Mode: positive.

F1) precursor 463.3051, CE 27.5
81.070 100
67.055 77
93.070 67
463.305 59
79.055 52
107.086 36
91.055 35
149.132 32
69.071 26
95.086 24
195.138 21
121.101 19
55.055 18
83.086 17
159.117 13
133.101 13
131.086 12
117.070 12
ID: The ion is C27H43O6+. Confidence 0.95.
Peaks: 463.305 = C27H43O6+ (precursor) | 195.138 = C12H19O2+ | 159.117 = C12H15+ | 149.132 = C11H17+ | 133.101 = C10H13+ | 131.086 = C10H11+ | 121.101 = C9H13+ | 117.070 = C9H9+ | 107.086 = C8H11+ | 95.086 = C7H11+ | 93.070 = C7H9+ | 91.055 = C7H7+ | 83.086 = C6H11+ | 81.070 = C6H9+ | 79.055 = C6H7+ | 69.071 = C5H9+ | 67.055 = C5H7+ | 55.055 = C4H7+

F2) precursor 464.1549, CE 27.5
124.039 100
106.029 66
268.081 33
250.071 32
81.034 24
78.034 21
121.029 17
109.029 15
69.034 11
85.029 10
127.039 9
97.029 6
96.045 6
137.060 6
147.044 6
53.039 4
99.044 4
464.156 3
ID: Tentative composition C22H26NO10+. Confidence 0.81.
Peaks: 464.156 = C22H26NO10+ (precursor) | 268.081 = C12H14NO6+ | 250.071 = C12H12NO5+ | 147.044 = C9H7O2+ | 137.060 = C8H9O2+ | 127.039 = C6H7O3+ | 124.039 = C6H6NO2+ | 121.029 = C7H5O2+ | 109.029 = C6H5O2+ | 106.029 = C6H4NO+ | 97.029 = C5H5O2+ | 96.045 = C5H6NO+ | 85.029 = C4H5O2+ | 81.034 = C5H5O+ | 78.034 = C5H4N+ | 69.034 = C4H5O+ | 53.039 = C4H5+

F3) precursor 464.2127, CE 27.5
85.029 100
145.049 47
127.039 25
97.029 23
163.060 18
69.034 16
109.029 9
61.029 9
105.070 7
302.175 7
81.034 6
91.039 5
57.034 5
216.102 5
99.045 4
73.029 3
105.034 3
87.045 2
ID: C20H34NO11+; most likely C20H30O11 as [M+NH4]+. No structure assigned. Likely class: Organooxygen compounds. Confidence 0.98.
Peaks: 302.175 = C18H24NO3+ | 216.102 = C13H14NO2+ | 163.060 = C6H11O5+ | 145.049 = C6H9O4+ | 127.039 = C6H7O3+ | 109.029 = C6H5O2+ | 105.070 = C8H9+ | 97.029 = C5H5O2+ | 91.039 = C3H7O3+ | 85.029 = C4H5O2+ | 81.034 = C5H5O+ | 69.034 = C4H5O+ | 61.029 = C2H5O2+ | 57.034 = C3H5O+
Candidates for C20H30O11 [M+NH4]+, with the chance of each: OCC1OC(OCC2OC(OCCc3ccccc3)C(O)C(O)C2O)C(O)C(O)C1O 13% | Phenethyl sophoroside, OCC1OC(OC2C(OCCc3ccccc3)OC(CO)C(O)C2O)C(O)C(O)C1O 7% | none of these 80%

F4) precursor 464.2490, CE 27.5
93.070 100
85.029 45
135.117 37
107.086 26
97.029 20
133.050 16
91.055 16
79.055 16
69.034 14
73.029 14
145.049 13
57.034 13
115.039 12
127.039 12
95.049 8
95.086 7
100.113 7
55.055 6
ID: The ion is C21H38NO10+. Likely class: Prenol lipids. Confidence 1.00.
Peaks: 145.049 = C6H9O4+ | 135.117 = C10H15+ | 133.050 = C5H9O4+ | 127.039 = C6H7O3+ | 115.039 = C5H7O3+ | 107.086 = C8H11+ | 97.029 = C5H5O2+ | 95.086 = C7H11+ | 95.049 = C6H7O+ | 93.070 = C7H9+ | 91.055 = C7H7+ | 85.029 = C4H5O2+ | 79.055 = C6H7+ | 73.029 = C3H5O2+ | 69.034 = C4H5O+ | 57.034 = C3H5O+ | 55.055 = C4H7+

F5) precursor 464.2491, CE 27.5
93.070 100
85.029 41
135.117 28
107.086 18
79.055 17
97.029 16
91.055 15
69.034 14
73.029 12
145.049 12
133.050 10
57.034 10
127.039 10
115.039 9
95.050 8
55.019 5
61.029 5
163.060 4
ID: Level 2: C21H34O10 | [M+NH4]+ | C1(C)(C)C2CC=C(COC3OC(COC4OCC(O)(CO)C4O)C(O)C(O)C3O)C1C2 The spectrum does not separate it from [(1S,5R)-6,6-Dimethylbicyclo[3.1.1]hept-2-en-2-yl]methyl 6-O-alpha-L-arabinopyranosyl-beta-D-glucopyranoside (CC1(C)C2CC=C(COC3OC(COC4OCC(O)C(O)C4O)C(O)C(O)C3O)C1C2). Class: Lipids and lipid-like molecules > Prenol lipids.
Peaks: 145.049 = C6H9O4+ | 135.117 = C10H15+ | 133.050 = C5H9O4+ | 127.039 = C6H7O3+ | 115.039 = C5H7O3+ | 107.086 = C8H11+ | 97.029 = C5H5O2+ | 95.050 = C6H7O+ | 93.070 = C7H9+ | 91.055 = C7H7+ | 85.029 = C4H5O2+ | 79.055 = C6H7+ | 73.029 = C3H5O2+ | 69.034 = C4H5O+ | 61.029 = C2H5O2+ | 57.034 = C3H5O+ | 55.019 = C3H3O+

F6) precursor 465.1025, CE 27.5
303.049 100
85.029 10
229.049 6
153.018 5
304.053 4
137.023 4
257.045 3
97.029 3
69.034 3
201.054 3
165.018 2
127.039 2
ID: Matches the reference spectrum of Hyperoside. Formula C21H20O12, ion [M+H]+, structure O=c1c(OC2OC(CO)C(O)C(O)C2O)c(-c2ccc(O)c(O)c2)oc2cc(O)cc(O)c12. The isomer Isoquercitroside (O=c1c(OC2OC(C(O)CO)C(O)C2O)c(-c2ccc(O)c(O)c2)oc2cc(O)cc(O)c12) fits about as well. Compound class: Flavonoids.
Peaks: 303.049 = C15H11O7+ | 257.045 = C14H9O5+ | 229.049 = C13H9O4+ | 201.054 = C12H9O3+ | 165.018 = C8H5O4+ | 153.018 = C7H5O4+ | 137.023 = C7H5O3+ | 127.039 = C6H7O3+ | 97.029 = C5H5O2+ | 85.029 = C4H5O2+ | 69.034 = C4H5O+

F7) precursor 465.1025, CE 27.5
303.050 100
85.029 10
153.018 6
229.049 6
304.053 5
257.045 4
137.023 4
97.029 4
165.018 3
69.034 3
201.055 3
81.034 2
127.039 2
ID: C21H20O12, seen as [M+H]+. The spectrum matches Hyperoside, O=c1c(OC2OC(CO)C(O)C(O)C2O)c(-c2ccc(O)c(O)c2)oc2cc(O)cc(O)c12 (MSI level 2). Alternative with the same formula: Isoquercitroside (O=c1c(OC2OC(C(O)CO)C(O)C2O)c(-c2ccc(O)c(O)c2)oc2cc(O)cc(O)c12). Compound class: Flavonoids.
Peaks: 303.050 = C15H11O7+ | 257.045 = C14H9O5+ | 229.049 = C13H9O4+ | 201.055 = C12H9O3+ | 165.018 = C8H5O4+ | 153.018 = C7H5O4+ | 137.023 = C7H5O3+ | 127.039 = C6H7O3+ | 97.029 = C5H5O2+ | 85.029 = C4H5O2+ | 81.034 = C5H5O+ | 69.034 = C4H5O+

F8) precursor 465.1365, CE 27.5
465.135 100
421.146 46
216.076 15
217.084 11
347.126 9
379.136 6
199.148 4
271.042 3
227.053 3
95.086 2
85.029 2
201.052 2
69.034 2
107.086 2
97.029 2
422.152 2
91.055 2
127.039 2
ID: C20H26NaO11+; most likely C20H26O11 as [M+Na]+. No structure assigned. Confidence 0.95.
Peaks: 465.135 = C20H26NaO11+ (precursor) | 421.146 = C19H26NaO9+ (CO2 lost) | 379.136 = C17H24NaO8+ (C3H2O3 lost) | 271.042 = C9H12NaO8+ | 227.053 = C8H12NaO6+ | 217.084 = C11H14NaO3+ | 216.076 = C11H13NaO3+• | 201.052 = C10H10NaO3+ | 199.148 = C15H19+ | 95.086 = C7H11+ | 85.029 = C4H5O2+ | 69.034 = C4H5O+

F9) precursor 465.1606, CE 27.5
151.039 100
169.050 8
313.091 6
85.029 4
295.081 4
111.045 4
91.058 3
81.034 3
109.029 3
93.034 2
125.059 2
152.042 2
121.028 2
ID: C19H29O13+; most likely C19H28O13 as [M+H]+. No structure assigned. Likely class: Tannins. Confidence 0.97.
Peaks: 169.050 = C8H9O4+ | 151.039 = C8H7O3+ | 85.029 = C4H5O2+

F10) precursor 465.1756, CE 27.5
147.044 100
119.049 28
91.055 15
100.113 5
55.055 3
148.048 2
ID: The ion is C23H29O10+. Confidence 0.93.
Peaks: 147.044 = C9H7O2+ | 119.049 = C8H7O+ | 91.055 = C7H7+

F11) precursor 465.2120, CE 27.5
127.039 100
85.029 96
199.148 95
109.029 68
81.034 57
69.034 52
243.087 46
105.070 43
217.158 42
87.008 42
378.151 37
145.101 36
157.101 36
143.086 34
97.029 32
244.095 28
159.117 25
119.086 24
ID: Best formula C24H32O9 as [M+H]+; not identified further.
Peaks: 244.095 = C11H16O6+• | 243.087 = C11H15O6+ | 217.158 = C15H21O+ | 199.148 = C15H19+ | 159.117 = C12H15+ | 157.101 = C12H13+ | 145.101 = C11H13+ | 143.086 = C11H11+ | 127.039 = C6H7O3+ | 119.086 = C9H11+ | 109.029 = C6H5O2+ | 105.070 = C8H9+ | 97.029 = C5H5O2+ | 87.008 = C3H3O3+ | 85.029 = C4H5O2+ | 81.034 = C5H5O+ | 69.034 = C4H5O+

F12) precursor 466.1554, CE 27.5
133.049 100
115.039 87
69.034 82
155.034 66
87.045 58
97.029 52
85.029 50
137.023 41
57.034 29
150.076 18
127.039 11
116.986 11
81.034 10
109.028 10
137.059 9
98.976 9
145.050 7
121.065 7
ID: C18H28NO13+; most likely C18H24O13 as [M+NH4]+. No structure assigned. Confidence 0.96.
Peaks: 155.034 = C7H7O4+ | 150.076 = C5H12NO4+ | 145.050 = C6H9O4+ | 137.059 = C8H9O2+ | 137.023 = C7H5O3+ | 133.049 = C5H9O4+ | 127.039 = C6H7O3+ | 121.065 = C8H9O+ | 115.039 = C5H7O3+ | 109.028 = C6H5O2+ | 97.029 = C5H5O2+ | 87.045 = C4H7O2+ | 85.029 = C4H5O2+ | 81.034 = C5H5O+ | 69.034 = C4H5O+ | 57.034 = C3H5O+
Candidates for C18H24O13 [M+NH4]+, with the chance of each: O=C(OC1OC(COC2OCC(O)(CO)C2O)C(O)C(O)C1O)c1ccc(O)c(O)c1 13% | O=C(O)c1ccc(O)c(OC2OC(COC3OCC(O)(CO)C3O)C(O)C(O)C2O)c1 (in silico) 4% | O=C(O)c1ccc(OC2OC(COC3OCC(O)(CO)C3O)C(O)C(O)C2O)c(O)c1 (in silico) 4% | none of these 79%

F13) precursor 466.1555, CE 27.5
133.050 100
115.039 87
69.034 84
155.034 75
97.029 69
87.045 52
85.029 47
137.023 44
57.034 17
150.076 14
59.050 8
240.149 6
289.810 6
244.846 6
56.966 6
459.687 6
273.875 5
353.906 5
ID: C18H28NO13+; most likely C18H24O13 as [M+NH4]+. No structure assigned. Confidence 0.96.
Peaks: 155.034 = C7H7O4+ | 150.076 = C5H12NO4+ | 137.023 = C7H5O3+ | 133.050 = C5H9O4+ | 115.039 = C5H7O3+ | 97.029 = C5H5O2+ | 87.045 = C4H7O2+ | 85.029 = C4H5O2+ | 69.034 = C4H5O+ | 59.050 = C3H7O+ | 57.034 = C3H5O+
Candidates for C18H24O13 [M+NH4]+, with the chance of each: O=C(OC1OC(COC2OCC(O)(CO)C2O)C(O)C(O)C1O)c1ccc(O)c(O)c1 13% | O=C(O)c1ccc(O)c(OC2OC(COC3OCC(O)(CO)C3O)C(O)C(O)C2O)c1 (in silico) 4% | O=C(O)c1ccc(OC2OC(COC3OCC(O)(CO)C3O)C(O)C(O)C2O)c(O)c1 (in silico) 4% | none of these 79%

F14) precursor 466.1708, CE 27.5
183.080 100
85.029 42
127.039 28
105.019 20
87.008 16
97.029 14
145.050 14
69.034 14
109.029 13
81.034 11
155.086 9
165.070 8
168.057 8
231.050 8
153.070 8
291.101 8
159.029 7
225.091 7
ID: C22H28NO10+; most likely C22H24O10 as [M+NH4]+. No structure assigned. Confidence 0.97.
Peaks: 291.101 = C19H15O3+ | 231.050 = C9H11O7+ | 225.091 = C15H13O2+ | 183.080 = C13H11O+ | 165.070 = C13H9+ | 159.029 = C6H7O5+ | 155.086 = C12H11+ | 153.070 = C12H9+ | 145.050 = C6H9O4+ | 127.039 = C6H7O3+ | 109.029 = C6H5O2+ | 105.019 = C3H5O4+ | 97.029 = C5H5O2+ | 87.008 = C3H3O3+ | 85.029 = C4H5O2+ | 81.034 = C5H5O+ | 69.034 = C4H5O+
Candidates for C22H24O10 [M+NH4]+, with the chance of each: O=C(O)CC(=O)OCC1OC(OCc2cccc(Oc3ccccc3)c2)C(O)C(O)C1O (in silico) 12% | none of these 88%

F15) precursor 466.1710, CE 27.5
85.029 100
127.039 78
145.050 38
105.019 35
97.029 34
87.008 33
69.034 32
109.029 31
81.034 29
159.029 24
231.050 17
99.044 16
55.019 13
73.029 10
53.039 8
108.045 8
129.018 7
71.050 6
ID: C22H28NO10+; most likely C22H24O10 as [M+NH4]+. No structure assigned. Confidence 0.94.
Peaks: 231.050 = C9H11O7+ | 159.029 = C6H7O5+ | 145.050 = C6H9O4+ | 129.018 = C5H5O4+ | 127.039 = C6H7O3+ | 109.029 = C6H5O2+ | 105.019 = C3H5O4+ | 99.044 = C5H7O2+ | 97.029 = C5H5O2+ | 87.008 = C3H3O3+ | 85.029 = C4H5O2+ | 81.034 = C5H5O+ | 73.029 = C3H5O2+ | 71.050 = C4H7O+ | 69.034 = C4H5O+ | 55.019 = C3H3O+ | 53.039 = C4H5+
Candidates for C22H24O10 [M+NH4]+, with the chance of each: O=C(O)CC(=O)OCC1OC(OCc2cccc(Oc3ccccc3)c2)C(O)C(O)C1O (in silico) 12% | none of these 88%

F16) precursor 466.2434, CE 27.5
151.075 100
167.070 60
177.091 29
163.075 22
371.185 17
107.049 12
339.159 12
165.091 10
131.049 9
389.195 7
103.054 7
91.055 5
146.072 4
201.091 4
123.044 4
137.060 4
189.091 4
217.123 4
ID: C24H36NO8+; most likely C24H32O8 as [M+NH4]+. No structure assigned. Likely class: Dibenzylbutane lignans. Confidence 1.00.
Peaks: 389.195 = C22H29O6+ (C2H7NO2 lost) | 371.185 = C22H27O5+ (C2H9NO3 lost) | 339.159 = C21H23O4+ | 201.091 = C13H13O2+ | 189.091 = C12H13O2+ | 177.091 = C11H13O2+ | 167.070 = C9H11O3+ | 165.091 = C10H13O2+ | 163.075 = C10H11O2+ | 151.075 = C9H11O2+ | 137.060 = C8H9O2+ | 131.049 = C9H7O+ | 123.044 = C7H7O2+ | 107.049 = C7H7O+ | 103.054 = C8H7+ | 91.055 = C7H7+

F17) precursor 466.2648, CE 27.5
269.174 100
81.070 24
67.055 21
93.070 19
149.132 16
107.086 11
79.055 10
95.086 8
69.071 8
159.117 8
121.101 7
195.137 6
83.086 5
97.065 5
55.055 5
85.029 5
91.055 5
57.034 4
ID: C21H40NO10+; most likely C21H36O10 as [M+NH4]+. No structure assigned. Confidence 0.98.
Peaks: 269.174 = C15H25O4+ | 195.137 = C12H19O2+ | 159.117 = C12H15+ | 149.132 = C11H17+ | 121.101 = C9H13+ | 107.086 = C8H11+ | 97.065 = C6H9O+ | 95.086 = C7H11+ | 93.070 = C7H9+ | 91.055 = C7H7+ | 85.029 = C4H5O2+ | 83.086 = C6H11+ | 81.070 = C6H9+ | 79.055 = C6H7+ | 69.071 = C5H9+ | 67.055 = C5H7+ | 57.034 = C3H5O+ | 55.055 = C4H7+

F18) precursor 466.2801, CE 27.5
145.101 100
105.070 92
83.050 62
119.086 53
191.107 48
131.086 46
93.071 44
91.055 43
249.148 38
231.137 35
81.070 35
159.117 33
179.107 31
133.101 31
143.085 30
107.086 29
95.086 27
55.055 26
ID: C25H40NO7+; most likely C25H36O7 as [M+NH4]+. No structure assigned. Confidence 0.97.
Peaks: 249.148 = C15H21O3+ | 231.137 = C15H19O2+ | 191.107 = C12H15O2+ | 179.107 = C11H15O2+ | 159.117 = C12H15+ | 145.101 = C11H13+ | 143.085 = C11H11+ | 133.101 = C10H13+ | 131.086 = C10H11+ | 119.086 = C9H11+ | 107.086 = C8H11+ | 105.070 = C8H9+ | 95.086 = C7H11+ | 93.071 = C7H9+ | 91.055 = C7H7+ | 83.050 = C5H7O+ | 81.070 = C6H9+ | 55.055 = C4H7+

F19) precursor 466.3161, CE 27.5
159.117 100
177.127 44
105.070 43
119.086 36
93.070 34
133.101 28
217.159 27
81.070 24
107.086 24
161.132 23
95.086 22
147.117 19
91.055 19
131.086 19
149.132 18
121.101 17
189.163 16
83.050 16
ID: C26H44NO6+; most likely C26H40O6 as [M+NH4]+. No structure assigned. Likely class: Prenol lipids. Confidence 0.94.
Peaks: 217.159 = C15H21O+ | 189.163 = C14H21+ | 177.127 = C12H17O+ | 161.132 = C12H17+ | 159.117 = C12H15+ | 149.132 = C11H17+ | 147.117 = C11H15+ | 133.101 = C10H13+ | 131.086 = C10H11+ | 121.101 = C9H13+ | 119.086 = C9H11+ | 107.086 = C8H11+ | 105.070 = C8H9+ | 95.086 = C7H11+ | 93.070 = C7H9+ | 91.055 = C7H7+ | 83.050 = C5H7O+ | 81.070 = C6H9+

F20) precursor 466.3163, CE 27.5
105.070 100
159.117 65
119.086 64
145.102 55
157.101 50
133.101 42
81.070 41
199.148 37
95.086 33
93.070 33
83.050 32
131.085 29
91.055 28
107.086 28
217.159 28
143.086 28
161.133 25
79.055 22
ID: C26H44NO6+; most likely C26H40O6 as [M+NH4]+. No structure assigned. Likely class: Prenol lipids. Confidence 0.94.
Peaks: 217.159 = C15H21O+ | 199.148 = C15H19+ | 161.133 = C12H17+ | 159.117 = C12H15+ | 157.101 = C12H13+ | 145.102 = C11H13+ | 143.086 = C11H11+ | 133.101 = C10H13+ | 131.085 = C10H11+ | 119.086 = C9H11+ | 107.086 = C8H11+ | 105.070 = C8H9+ | 95.086 = C7H11+ | 93.070 = C7H9+ | 91.055 = C7H7+ | 83.050 = C5H7O+ | 81.070 = C6H9+ | 79.055 = C6H7+

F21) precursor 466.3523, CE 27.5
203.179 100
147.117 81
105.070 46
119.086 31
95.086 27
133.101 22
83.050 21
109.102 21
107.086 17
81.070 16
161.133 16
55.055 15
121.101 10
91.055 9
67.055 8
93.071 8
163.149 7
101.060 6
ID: C27H48NO5+; most likely C27H44O5 as [M+NH4]+. No structure assigned. Confidence 0.98.
Peaks: 203.179 = C15H23+ | 163.149 = C12H19+ | 161.133 = C12H17+ | 147.117 = C11H15+ | 133.101 = C10H13+ | 121.101 = C9H13+ | 119.086 = C9H11+ | 109.102 = C8H13+ | 107.086 = C8H11+ | 105.070 = C8H9+ | 101.060 = C5H9O2+ | 95.086 = C7H11+ | 93.071 = C7H9+ | 91.055 = C7H7+ | 83.050 = C5H7O+ | 81.070 = C6H9+ | 67.055 = C5H7+ | 55.055 = C4H7+

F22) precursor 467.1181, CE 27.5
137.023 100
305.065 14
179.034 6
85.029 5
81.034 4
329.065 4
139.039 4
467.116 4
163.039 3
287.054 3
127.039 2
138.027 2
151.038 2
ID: C21H23O12+; most likely C21H22O12 as [M+H]+. No structure assigned. Likely class: Flavonoids. Confidence 0.95.
Peaks: 467.116 = C21H23O12+ (precursor) | 305.065 = C15H13O7+ | 179.034 = C9H7O4+ | 137.023 = C7H5O3+ | 85.029 = C4H5O2+ | 81.034 = C5H5O+

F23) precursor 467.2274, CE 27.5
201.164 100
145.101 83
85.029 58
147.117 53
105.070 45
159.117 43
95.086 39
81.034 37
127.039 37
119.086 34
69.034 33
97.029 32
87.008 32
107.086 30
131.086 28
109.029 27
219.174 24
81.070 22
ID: The ion is C24H35O9+. Confidence 0.96.
Peaks: 219.174 = C15H23O+ | 201.164 = C15H21+ | 159.117 = C12H15+ | 147.117 = C11H15+ | 145.101 = C11H13+ | 131.086 = C10H11+ | 127.039 = C6H7O3+ | 119.086 = C9H11+ | 109.029 = C6H5O2+ | 107.086 = C8H11+ | 105.070 = C8H9+ | 97.029 = C5H5O2+ | 95.086 = C7H11+ | 87.008 = C3H3O3+ | 85.029 = C4H5O2+ | 81.070 = C6H9+ | 81.034 = C5H5O+ | 69.034 = C4H5O+

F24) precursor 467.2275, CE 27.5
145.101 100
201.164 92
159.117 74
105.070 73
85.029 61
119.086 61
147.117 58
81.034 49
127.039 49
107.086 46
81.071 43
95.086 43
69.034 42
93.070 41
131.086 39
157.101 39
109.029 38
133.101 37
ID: The ion is C24H35O9+. Confidence 0.96.
Peaks: 201.164 = C15H21+ | 159.117 = C12H15+ | 157.101 = C12H13+ | 147.117 = C11H15+ | 145.101 = C11H13+ | 133.101 = C10H13+ | 131.086 = C10H11+ | 127.039 = C6H7O3+ | 119.086 = C9H11+ | 109.029 = C6H5O2+ | 107.086 = C8H11+ | 105.070 = C8H9+ | 95.086 = C7H11+ | 93.070 = C7H9+ | 85.029 = C4H5O2+ | 81.071 = C6H9+ | 81.034 = C5H5O+ | 69.034 = C4H5O+

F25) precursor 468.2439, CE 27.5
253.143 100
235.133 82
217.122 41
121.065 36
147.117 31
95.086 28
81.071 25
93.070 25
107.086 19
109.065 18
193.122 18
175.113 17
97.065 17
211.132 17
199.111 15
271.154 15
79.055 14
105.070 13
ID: C20H38NO11+; most likely C20H34O11 as [M+NH4]+. No structure assigned. Confidence 0.97.
Peaks: 271.154 = C14H23O5+ | 253.143 = C14H21O4+ | 235.133 = C14H19O3+ | 217.122 = C14H17O2+ | 211.132 = C12H19O3+ | 199.111 = C14H15O+ | 193.122 = C12H17O2+ | 175.113 = C12H15O+ | 147.117 = C11H15+ | 121.065 = C8H9O+ | 109.065 = C7H9O+ | 107.086 = C8H11+ | 105.070 = C8H9+ | 97.065 = C6H9O+ | 95.086 = C7H11+ | 93.070 = C7H9+ | 81.071 = C6H9+ | 79.055 = C6H7+

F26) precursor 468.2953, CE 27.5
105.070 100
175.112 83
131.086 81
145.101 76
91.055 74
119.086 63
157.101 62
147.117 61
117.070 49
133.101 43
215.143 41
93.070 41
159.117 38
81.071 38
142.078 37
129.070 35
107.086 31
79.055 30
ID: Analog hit: [(2E,6Z,10Z)-7,11-bis(acetyloxymethyl)-3,15-dimethylhexadeca-2,6,10,14-tetraenyl] acetate | CC(=O)OCC=C(C)CCC=C(CCC=C(CCC=C(C)C)COC(C)=O)COC(C)=O | [M+NH4]+ | delta +1.9793 | +O -CH2. 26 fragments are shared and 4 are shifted. Formula C25H38O7, [M+NH4]+. Treat the relationship as a lead only.
Peaks: 215.143 = C15H19O+ | 175.112 = C12H15O+ | 159.117 = C12H15+ | 157.101 = C12H13+ | 147.117 = C11H15+ | 145.101 = C11H13+ | 133.101 = C10H13+ | 131.086 = C10H11+ | 129.070 = C10H9+ | 119.086 = C9H11+ | 117.070 = C9H9+ | 107.086 = C8H11+ | 105.070 = C8H9+ | 93.070 = C7H9+ | 91.055 = C7H7+ | 81.071 = C6H9+ | 79.055 = C6H7+

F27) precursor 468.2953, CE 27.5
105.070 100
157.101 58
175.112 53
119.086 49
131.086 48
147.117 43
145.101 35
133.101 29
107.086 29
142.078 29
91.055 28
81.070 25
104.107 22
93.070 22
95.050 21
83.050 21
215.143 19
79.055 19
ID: The ion is C25H42NO7+. Confidence 1.00.
Peaks: 215.143 = C15H19O+ | 175.112 = C12H15O+ | 157.101 = C12H13+ | 147.117 = C11H15+ | 145.101 = C11H13+ | 142.078 = C11H10+• | 133.101 = C10H13+ | 131.086 = C10H11+ | 119.086 = C9H11+ | 107.086 = C8H11+ | 105.070 = C8H9+ | 95.050 = C6H7O+ | 93.070 = C7H9+ | 91.055 = C7H7+ | 83.050 = C5H7O+ | 81.070 = C6H9+ | 79.055 = C6H7+

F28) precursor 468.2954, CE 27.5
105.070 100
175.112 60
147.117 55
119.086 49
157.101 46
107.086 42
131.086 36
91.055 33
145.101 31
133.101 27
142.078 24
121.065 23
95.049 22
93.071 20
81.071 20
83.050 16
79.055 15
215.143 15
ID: C25H42NO7+; most likely C25H38O7 as [M+NH4]+. No structure assigned. Confidence 0.98.
Peaks: 215.143 = C15H19O+ | 175.112 = C12H15O+ | 157.101 = C12H13+ | 147.117 = C11H15+ | 145.101 = C11H13+ | 142.078 = C11H10+• | 133.101 = C10H13+ | 131.086 = C10H11+ | 121.065 = C8H9O+ | 119.086 = C9H11+ | 107.086 = C8H11+ | 105.070 = C8H9+ | 95.049 = C6H7O+ | 93.071 = C7H9+ | 91.055 = C7H7+ | 83.050 = C5H7O+ | 81.071 = C6H9+ | 79.055 = C6H7+

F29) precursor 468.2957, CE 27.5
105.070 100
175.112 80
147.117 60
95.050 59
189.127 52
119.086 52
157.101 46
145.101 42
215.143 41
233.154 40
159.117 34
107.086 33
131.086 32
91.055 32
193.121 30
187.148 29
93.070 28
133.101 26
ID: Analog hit: [(2E,6Z,10Z)-7,11-bis(acetyloxymethyl)-3,15-dimethylhexadeca-2,6,10,14-tetraenyl] acetate | CC(=O)OCC=C(C)CCC=C(CCC=C(CCC=C(C)C)COC(C)=O)COC(C)=O | [M+NH4]+ | delta +1.9793 | +O -CH2. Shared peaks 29, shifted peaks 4. So [M+NH4]+ of C25H38O7. The link is tentative.
Peaks: 215.143 = C15H19O+ | 175.112 = C12H15O+ | 159.117 = C12H15+ | 157.101 = C12H13+ | 147.117 = C11H15+ | 145.101 = C11H13+ | 133.101 = C10H13+ | 131.086 = C10H11+ | 119.086 = C9H11+ | 107.086 = C8H11+ | 105.070 = C8H9+ | 95.050 = C6H7O+ | 93.070 = C7H9+ | 91.055 = C7H7+
